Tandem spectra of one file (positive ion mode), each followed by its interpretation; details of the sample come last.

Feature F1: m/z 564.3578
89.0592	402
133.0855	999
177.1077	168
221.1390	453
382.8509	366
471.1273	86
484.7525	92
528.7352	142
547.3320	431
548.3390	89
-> [M+NH4]+ of C24H50O13: dodecaethylene glycol, OCCOCCOCCOCCOCCOCCOCCOCCOCCOCCOCCOCCO. Likely class: Organooxygen compounds. Estimated probability 0.91. Elutes at 1.8 min.
Ranked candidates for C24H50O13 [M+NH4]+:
91% dodecaethylene glycol, OCCOCCOCCOCCOCCOCCOCCOCCOCCOCCOCCOCCO
9% none of these
Peaks:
547.3320 C24H51O13+
221.1390 C10H21O5+
133.0855 C6H13O3+
89.0592 C4H9O2+

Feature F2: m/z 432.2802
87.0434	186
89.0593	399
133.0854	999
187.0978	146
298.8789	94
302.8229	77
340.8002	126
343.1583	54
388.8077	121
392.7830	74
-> The ion is C18H42NO10+. Estimated probability 0.91. Elutes at 3.3 min.
Peaks:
133.0854 C6H13O3+
89.0593 C4H9O2+
87.0434 C4H7O2+

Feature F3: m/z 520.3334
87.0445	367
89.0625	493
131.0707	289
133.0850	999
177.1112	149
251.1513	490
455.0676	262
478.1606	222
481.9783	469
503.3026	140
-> The ion is C22H50NO12+. Likely class: Organooxygen compounds. Estimated probability 0.99. Elutes at 4.2 min.
Peaks:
251.1513 C14H21NO3+•
177.1112 C8H17O4+
133.0850 C6H13O3+
131.0707 C6H11O3+
87.0445 C4H7O2+

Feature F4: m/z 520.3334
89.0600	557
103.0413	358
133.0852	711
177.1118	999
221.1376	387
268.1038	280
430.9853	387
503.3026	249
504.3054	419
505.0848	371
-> The ion is C22H50NO12+. Likely class: Organooxygen compounds. Estimated probability 0.92. Elutes at 5.1 min.
Peaks:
221.1376 C10H21O5+
177.1118 C8H17O4+
133.0852 C6H13O3+
89.0600 C4H9O2+

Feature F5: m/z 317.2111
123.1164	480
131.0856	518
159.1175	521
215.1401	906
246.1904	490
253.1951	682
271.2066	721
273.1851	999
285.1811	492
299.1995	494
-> The ion is C20H29O3+. Estimated probability 1.00. Elutes at 5.8 min.
Peaks:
299.1995 C20H27O2+
273.1851 C18H25O2+
271.2066 C19H27O+
253.1951 C19H25+
159.1175 C12H15+
131.0856 C10H11+
123.1164 C9H15+

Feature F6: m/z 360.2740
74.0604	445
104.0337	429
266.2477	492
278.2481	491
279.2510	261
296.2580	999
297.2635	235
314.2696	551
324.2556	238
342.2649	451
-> Ion C19H38NO5+, likely [M+H]+ of C19H37NO5; structure open. Estimated probability 0.93. Elutes at 6.0 min.
Ranked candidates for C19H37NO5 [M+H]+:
43% 2-amino-3-hydroxy-2-(hydroxymethyl)-12-oxooctadecanoic acid, CCCCCCC(=O)CCCCCCCCC(O)C(N)(CO)C(=O)O
3% CCCCCCCCCCCC=CCC(O)C(O)C(N)(CO)C(=O)O (in silico)
54% none of these
Peaks:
342.2649 C19H36NO4+
314.2696 C18H36NO3+
296.2580 C18H34NO2+
278.2481 C18H32NO+
266.2477 C17H32NO+
104.0337 C3H6NO3+
74.0604 C3H8NO+

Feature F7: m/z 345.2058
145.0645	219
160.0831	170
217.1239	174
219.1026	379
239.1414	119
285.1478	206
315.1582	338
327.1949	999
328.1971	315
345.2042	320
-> The ion is C21H29O4+. Estimated probability 0.98. Elutes at 6.1 min.
Ranked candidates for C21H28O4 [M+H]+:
22% 21-hydroxypregn-4-ene-3,11,20-trione, CC12CCC(=O)C=C1CCC1C2C(=O)CC2(C)C(C(=O)CO)CCC12
8% C=C1C2CC(=O)c3c(ccc(C(C)C)c3OC)C2(C)CCC1(O)CO
4% Neridienone b, CC12CCC(=O)C=C1C=CC1C2CC(=O)C2(C)C(C(O)CO)CCC12
66% none of these
Peaks:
345.2042 C21H29O4+ precursor
327.1949 C21H27O3+
315.1582 C19H23O4+
285.1478 C18H21O3+
145.0645 C10H9O+

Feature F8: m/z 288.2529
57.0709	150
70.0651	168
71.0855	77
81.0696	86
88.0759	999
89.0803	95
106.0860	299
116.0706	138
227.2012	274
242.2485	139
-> [M+H]+ of C16H33NO3. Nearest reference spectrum Lauryl diethanolamide, CCCCCCCCCCCC(=O)N(CCO)CCO; the fit is partial, so an isomer is as likely. The spectrum does not place double bonds or branches. Belongs to Lipids and lipid-like molecules / Fatty Acyls. Elutes at 6.7 min.
Peaks:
227.2012 C14H27O2+
106.0860 C4H12NO2+
88.0759 C4H10NO+
81.0696 C6H9+
71.0855 C5H11+
70.0651 C4H8N+

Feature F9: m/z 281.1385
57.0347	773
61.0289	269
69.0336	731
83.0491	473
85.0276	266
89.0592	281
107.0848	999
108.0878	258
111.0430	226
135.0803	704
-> The ion is C15H21O5+. Estimated probability 1.00. Elutes at 7.7 min.
Ranked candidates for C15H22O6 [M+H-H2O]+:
18% Cc1ccc(C2OC(CO)C(O)C(C(O)CO)O2)cc1C
8% Cc1ccc(C2OCC(O)C(C(O)C(O)CO)O2)cc1C
74% none of these
Peaks:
135.0803 C9H11O+
107.0848 C8H11+
89.0592 C4H9O2+
85.0276 C4H5O2+
83.0491 C5H7O+
69.0336 C4H5O+
61.0289 C2H5O2+

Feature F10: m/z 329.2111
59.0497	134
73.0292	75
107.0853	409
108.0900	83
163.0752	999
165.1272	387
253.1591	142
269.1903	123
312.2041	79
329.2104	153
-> The ion is C21H29O3+. Estimated probability 0.99. Elutes at 8.3 min.
Peaks:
329.2104 C21H29O3+ precursor
269.1903 C19H25O+
253.1591 C18H21O+
165.1272 C11H17O+
163.0752 C10H11O2+
107.0853 C8H11+
73.0292 C3H5O2+
59.0497 C3H7O+

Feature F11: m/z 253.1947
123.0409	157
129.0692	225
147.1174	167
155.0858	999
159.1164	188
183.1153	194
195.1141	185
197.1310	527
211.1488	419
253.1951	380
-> The ion is C19H25+. Estimated probability 1.00. Elutes at 8.4 min.
Peaks:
253.1951 C19H25+ precursor
211.1488 C16H19+
159.1164 C12H15+
155.0858 C12H11+
147.1174 C11H15+
129.0692 C10H9+

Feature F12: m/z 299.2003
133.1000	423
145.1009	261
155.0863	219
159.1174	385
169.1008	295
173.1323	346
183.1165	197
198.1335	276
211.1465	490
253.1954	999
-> The ion is C20H27O2+. Likely class: Prenol lipids. Estimated probability 0.97. Elutes at 8.5 min.
Peaks:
253.1954 C19H25+
183.1165 C14H15+
173.1323 C13H17+
169.1008 C13H13+
159.1174 C12H15+
155.0863 C12H11+
145.1009 C11H13+

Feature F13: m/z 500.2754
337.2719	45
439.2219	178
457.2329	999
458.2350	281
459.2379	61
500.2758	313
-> [M+Na]+ of LPE 18:2, C23H44NO7P. Estimated probability 0.95. Elutes at 8.7 min.
Peaks:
500.2758 C23H44NNaO7P+ precursor
457.2329 C21H39NaO7P+
439.2219 C21H37NaO6P+
337.2719 C19H38NaO3+

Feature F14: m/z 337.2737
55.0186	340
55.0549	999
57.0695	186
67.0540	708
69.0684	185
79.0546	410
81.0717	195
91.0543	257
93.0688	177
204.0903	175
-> The ion is C21H37O3+. Estimated probability 1.00. Elutes at 8.7 min.
Ranked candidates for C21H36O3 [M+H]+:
5% oxiran-2-ylmethyl (9Z,12Z)-octadeca-9,12-dienoate, CCCCCC=CCC=CCCCCCCCC(=O)OCC1CO1
5% 3-hexadec-15-enylidene-5-(hydroxymethyl)oxolan-2-one, C=CCCCCCCCCCCCCCC=C1CC(CO)OC1=O
90% none of these
Peaks:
91.0543 C7H7+
79.0546 C6H7+
67.0540 C5H7+
57.0695 C4H9+
55.0549 C4H7+
55.0186 C3H3O+

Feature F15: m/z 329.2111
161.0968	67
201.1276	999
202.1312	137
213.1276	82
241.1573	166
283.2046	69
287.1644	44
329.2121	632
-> Ion C21H29O3+, likely [M+H]+ of C21H28O3; structure open. Likely class: Prenol lipids. Estimated probability 0.96. Elutes at 9.0 min.
Ranked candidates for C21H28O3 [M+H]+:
9% Cc1cc2c(cc1C(C)C)C(=O)CC1C(C)(C(=O)O)CCCC21C (in silico)
7% CCC1(C(=O)O)CCCC2(C)c3ccc(C(C)C)cc3C(=O)CC12
6% Cc1c(C(C)C)ccc2c1C(=O)CC1C(C)(C(=O)O)CCCC21C
4% methyl 7-oxodehydroabietate, COC(=O)C1(C)CCCC2(C)c3ccc(C(C)C)cc3C(=O)CC12
74% none of these
Peaks:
329.2121 C21H29O3+ precursor
287.1644 C18H23O3+
213.1276 C15H17O+
201.1276 C14H17O+
161.0968 C11H13O+

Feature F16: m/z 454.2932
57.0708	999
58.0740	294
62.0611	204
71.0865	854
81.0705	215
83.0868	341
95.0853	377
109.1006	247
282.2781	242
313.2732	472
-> [M+H]+ of LPE 16:0, C21H44NO7P (rule-based lipid annotation). Branching and the place of the chain on the backbone are not determined. Elutes at 9.1 min.
Peaks:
313.2732 C19H37O3+
109.1006 C8H13+
95.0853 C7H11+
81.0705 C6H9+
71.0865 C5H11+
57.0708 C4H9+

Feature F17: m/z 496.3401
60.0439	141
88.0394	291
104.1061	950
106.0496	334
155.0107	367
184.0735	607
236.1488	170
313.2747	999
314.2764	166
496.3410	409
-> LPC 16:0, C24H50NO7P, [M+H]+; lysophosphatidylcholine by its class-specific fragments. The spectrum gives chain length, not branching or attachment site. Elutes at 9.3 min.
Peaks:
496.3410 C24H51NO7P+ precursor
313.2747 C19H37O3+
184.0735 C5H15NO4P+
155.0107 C3H8O5P+
106.0496 C3H8NO3+
104.1061 C5H14NO+
88.0394 C3H6NO2+
60.0439 C2H6NO+

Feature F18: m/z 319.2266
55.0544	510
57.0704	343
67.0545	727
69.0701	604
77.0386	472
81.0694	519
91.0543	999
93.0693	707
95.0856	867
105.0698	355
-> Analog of Oxandrolone (CC12COC(=O)CC1CCC1C2CCC2(C)C1CCC2(C)O); mass difference +12.0000, +C. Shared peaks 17, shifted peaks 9. Likely C20H30O3, observed as [M+H]+. The link is tentative. Elutes at 9.3 min.
Peaks:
105.0698 C8H9+
95.0856 C7H11+
93.0693 C7H9+
91.0543 C7H7+
81.0694 C6H9+
77.0386 C6H5+
69.0701 C5H9+
67.0545 C5H7+
57.0704 C4H9+
55.0544 C4H7+

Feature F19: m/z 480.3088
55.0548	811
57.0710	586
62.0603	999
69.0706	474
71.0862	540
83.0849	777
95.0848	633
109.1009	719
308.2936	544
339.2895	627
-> lysophosphatidylethanolamine; LPE 18:1; C23H46NO7P; [M+H]+. Double-bond position and branching are not determined. Elutes at 9.4 min.
Peaks:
339.2895 C21H39O3+
109.1009 C8H13+
95.0848 C7H11+
83.0849 C6H11+
71.0862 C5H11+
69.0706 C5H9+
62.0603 C2H8NO+
55.0548 C4H7+

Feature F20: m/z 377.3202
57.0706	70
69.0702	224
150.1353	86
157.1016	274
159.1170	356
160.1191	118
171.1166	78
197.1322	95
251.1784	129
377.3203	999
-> The ion is C28H41+. Estimated probability 0.99. Elutes at 9.8 min.
Ranked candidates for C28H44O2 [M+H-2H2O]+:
6% CC1=C(C=CC2=CCCC3(C)C2CCC3C(C)C=CC(C)C(C)C)CC(O)CC1O
5% CC(C)C(C)C=CC(C)C1CCC2C3=C(CCC21C)C1(C)CCC(O)CC1(O)C=C3 (in silico)
89% none of these
Peaks:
377.3203 C28H41+ precursor
197.1322 C15H17+
171.1166 C13H15+
159.1170 C12H15+
157.1016 C12H13+
69.0702 C5H9+
57.0706 C4H9+

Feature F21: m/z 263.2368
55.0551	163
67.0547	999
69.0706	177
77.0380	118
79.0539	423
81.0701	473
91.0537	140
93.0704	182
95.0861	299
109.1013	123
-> The ion is C18H31O+. Likely class: Fatty Acyls. May be an in-source fragment. Estimated probability 1.00. Elutes at 9.9 min.
Peaks:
109.1013 C8H13+
95.0861 C7H11+
93.0704 C7H9+
91.0537 C7H7+
81.0701 C6H9+
79.0539 C6H7+
77.0380 C6H5+
69.0706 C5H9+
67.0547 C5H7+
55.0551 C4H7+

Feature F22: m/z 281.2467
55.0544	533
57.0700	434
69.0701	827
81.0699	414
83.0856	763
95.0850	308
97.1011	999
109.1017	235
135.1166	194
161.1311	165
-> The ion is C18H33O2+. Likely class: Fatty Acyls. Estimated probability 1.00. Elutes at 9.9 min.
Peaks:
135.1166 C10H15+
109.1017 C8H13+
97.1011 C7H13+
95.0850 C7H11+
83.0856 C6H11+
81.0699 C6H9+
69.0701 C5H9+
57.0700 C4H9+
55.0544 C4H7+

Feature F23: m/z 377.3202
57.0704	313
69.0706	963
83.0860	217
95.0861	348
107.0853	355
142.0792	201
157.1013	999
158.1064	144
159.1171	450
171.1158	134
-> The ion is C28H41+. Estimated probability 0.93. Elutes at 10.3 min.
Peaks:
159.1171 C12H15+
157.1013 C12H13+
107.0853 C8H11+
95.0861 C7H11+
83.0860 C6H11+
69.0706 C5H9+
57.0704 C4H9+

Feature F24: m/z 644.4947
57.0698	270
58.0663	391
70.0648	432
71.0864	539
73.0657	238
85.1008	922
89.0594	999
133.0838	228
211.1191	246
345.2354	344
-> The ion is C32H70NO11+. Likely class: Organooxygen compounds. Estimated probability 0.93. Elutes at 10.8 min.
Peaks:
89.0594 C4H9O2+
85.1008 C6H13+
73.0657 C4H9O+
71.0864 C5H11+
57.0698 C4H9+

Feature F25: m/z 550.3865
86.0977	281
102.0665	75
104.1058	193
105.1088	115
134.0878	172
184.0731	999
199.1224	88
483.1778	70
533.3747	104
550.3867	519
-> [M+H]+ of LPC 20:1, C28H56NO7P (rule-based lipid annotation). The chain is known only by its carbons and double bonds. Elutes at 10.9 min.
Peaks:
550.3867 C28H57NO7P+ precursor
184.0731 C5H15NO4P+

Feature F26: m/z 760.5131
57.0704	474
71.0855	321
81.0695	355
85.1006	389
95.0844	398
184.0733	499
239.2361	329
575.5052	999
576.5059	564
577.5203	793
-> Level 3: PS 34:2 | C40H74NO10P | [M+H]+. Elutes at 11.1 min.
Peaks:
577.5203 C37H69O4+
575.5052 C37H67O4+
239.2361 C16H31O+
85.1006 C6H13+
81.0695 C6H9+
71.0855 C5H11+
57.0704 C4H9+

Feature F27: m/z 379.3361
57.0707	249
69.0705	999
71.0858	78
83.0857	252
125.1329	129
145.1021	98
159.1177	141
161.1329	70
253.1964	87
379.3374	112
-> The ion is C28H43+. Likely class: Steroids and steroid derivatives. Estimated probability 1.00. Elutes at 11.6 min.
Ranked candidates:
26% Ergosterol, CC(C)C(C)C=CC(C)C1CCC2C3=CC=C4CC(O)CCC4(C)C3CCC21C as [M+H-H2O]+
8% CC(C)C(C)C=CC(C)C1CCC2C3C(O)C=C4CC(O)CCC4(C)C3CCC12C as [M+H-2H2O]+
4% CC1=C(C=CC2=CCCC3(C)C2CCC3C(C)C=CC(C)C(C)C)CC(O)CC1 as [M+H-H2O]+
3% ergosta-7,22-diene-3beta,6beta-diol, CC(C)C(C)C=CC(C)C1CCC2C3=CC(O)C4CC(O)CCC4(C)C3CCC21C as [M+H-2H2O]+
59% none of these
Peaks:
379.3374 C28H43+ precursor
161.1329 C12H17+
159.1177 C12H15+
145.1021 C11H13+
125.1329 C9H17+
83.0857 C6H11+
71.0858 C5H11+
69.0705 C5H9+
57.0707 C4H9+

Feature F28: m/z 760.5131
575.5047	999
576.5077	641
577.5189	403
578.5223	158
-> Lipid: PS 34:2 (C40H74NO10P, [M+H]+). Sum composition; the individual chains are not resolved. Elutes at 11.8 min.
Peaks:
577.5189 C37H69O4+
575.5047 C37H67O4+

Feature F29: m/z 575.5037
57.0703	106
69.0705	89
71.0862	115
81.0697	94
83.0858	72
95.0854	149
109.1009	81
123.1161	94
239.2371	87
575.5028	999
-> Ion C37H67O4+, likely [M+H-H2O]+ of C37H68O5; structure open. Likely class: Glycerolipids. Estimated probability 0.93. Elutes at 11.9 min.
Peaks:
575.5028 C37H67O4+ precursor
239.2371 C16H31O+
123.1161 C9H15+
109.1009 C8H13+
95.0854 C7H11+
83.0858 C6H11+
81.0697 C6H9+
71.0862 C5H11+
69.0705 C5H9+
57.0703 C4H9+

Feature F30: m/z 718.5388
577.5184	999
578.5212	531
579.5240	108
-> Fragments are those of a phosphatidylethanolamine. Mass fits PE 34:1, C39H76NO8P, as [M+H]+. Elutes at 12.0 min.
Peaks:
577.5184 C37H69O4+

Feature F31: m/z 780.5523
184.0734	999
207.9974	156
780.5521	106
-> Ion C44H79NO8P+, likely [M+H]+ of C44H78NO8P; structure open. Likely class: Glycerophospholipids. Estimated probability 0.98. Elutes at 12.2 min.
Peaks:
780.5521 C44H79NO8P+ precursor
184.0734 C5H15NO4P+

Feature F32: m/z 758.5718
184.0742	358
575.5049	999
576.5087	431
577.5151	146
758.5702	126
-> Ion C42H81NO8P+, likely [M+H]+ of C42H80NO8P; structure open. Likely class: Glycerophospholipids. Estimated probability 0.91. Elutes at 12.3 min.
Peaks:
758.5702 C42H81NO8P+ precursor
575.5049 C37H67O4+
184.0742 C5H15NO4P+

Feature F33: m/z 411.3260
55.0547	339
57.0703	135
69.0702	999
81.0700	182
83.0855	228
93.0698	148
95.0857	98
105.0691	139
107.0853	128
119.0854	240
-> The ion is C28H43O2+. Likely class: Steroids and steroid derivatives. Estimated probability 1.00. Elutes at 12.5 min.
Ranked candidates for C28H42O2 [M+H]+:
11% CC(C)C(C)C=CC(C)C1CCC2C3=CC(=O)C4(O)CC=CCC4(C)C3CCC21C
7% cyathisterone, CC(C)C(C)C=CC(C)C1CCC2C3=CC(=O)C4CC(=O)CCC4(C)C3CCC21C
82% none of these
Peaks:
119.0854 C9H11+
107.0853 C8H11+
105.0691 C8H9+
95.0857 C7H11+
93.0698 C7H9+
83.0855 C6H11+
81.0700 C6H9+
69.0702 C5H9+
57.0703 C4H9+
55.0547 C4H7+

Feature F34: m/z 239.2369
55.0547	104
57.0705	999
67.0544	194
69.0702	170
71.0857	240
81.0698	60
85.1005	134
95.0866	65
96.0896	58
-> The ion is C16H31O+. Likely class: Fatty Acyls. Estimated probability 1.00. Elutes at 12.5 min.
Peaks:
85.1005 C6H13+
81.0698 C6H9+
71.0857 C5H11+
69.0702 C5H9+
67.0544 C5H7+
57.0705 C4H9+
55.0547 C4H7+

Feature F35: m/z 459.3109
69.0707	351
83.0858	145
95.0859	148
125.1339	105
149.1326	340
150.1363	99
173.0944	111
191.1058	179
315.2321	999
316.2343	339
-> Ion C28H43O5+, likely [M+H]+ of C28H42O5; structure open. Likely class: Prenol lipids. Estimated probability 0.93. Elutes at 12.7 min.
Ranked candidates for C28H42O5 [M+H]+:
41% Chaxine B, CC(C)C(C)C=CC(C)C1CCC2C(=CC(=O)OC3(C)CCC(O)CC3=O)C(=O)CCC21C
16% CC(C)C(C)C=CC(C)C1CCC2C(=CC(=O)OC3CCC(C)(O)C(=O)C3)C(=O)CCC21C
43% none of these
Peaks:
315.2321 C21H31O2+
191.1058 C12H15O2+
149.1326 C11H17+
95.0859 C7H11+
83.0858 C6H11+
69.0707 C5H9+

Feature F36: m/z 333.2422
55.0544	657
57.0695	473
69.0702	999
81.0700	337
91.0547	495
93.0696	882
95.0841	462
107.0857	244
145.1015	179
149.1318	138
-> The ion is C21H33O3+. Estimated probability 1.00. Elutes at 12.7 min.
Peaks:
149.1318 C11H17+
145.1015 C11H13+
107.0857 C8H11+
93.0696 C7H9+
91.0547 C7H7+
81.0700 C6H9+
69.0702 C5H9+
57.0695 C4H9+
55.0544 C4H7+

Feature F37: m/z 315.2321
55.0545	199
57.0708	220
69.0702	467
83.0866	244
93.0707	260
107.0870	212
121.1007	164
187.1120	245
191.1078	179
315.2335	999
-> The ion is C21H31O2+. Estimated probability 0.98. Elutes at 12.7 min.
Peaks:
315.2335 C21H31O2+ precursor
187.1120 C13H15O+
121.1007 C9H13+
93.0707 C7H9+
69.0702 C5H9+
57.0708 C4H9+
55.0545 C4H7+

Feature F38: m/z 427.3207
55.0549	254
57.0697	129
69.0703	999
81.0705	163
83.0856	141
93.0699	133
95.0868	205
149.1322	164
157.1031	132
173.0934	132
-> The ion is C28H43O3+. Estimated probability 0.97. Elutes at 12.8 min.
Ranked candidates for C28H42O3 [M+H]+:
18% CC(C)=C(C)C=CC(C)C1CCC2C1(C)CCC1C23C=CC2(CC(O)CCC12C)OO3
82% none of these
Peaks:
149.1322 C11H17+
93.0699 C7H9+
83.0856 C6H11+
81.0705 C6H9+
69.0703 C5H9+
57.0697 C4H9+
55.0549 C4H7+

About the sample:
Source: Tolypocladium inflatum
Acquired on: 6545 Q-TOF LC/MS
Preparation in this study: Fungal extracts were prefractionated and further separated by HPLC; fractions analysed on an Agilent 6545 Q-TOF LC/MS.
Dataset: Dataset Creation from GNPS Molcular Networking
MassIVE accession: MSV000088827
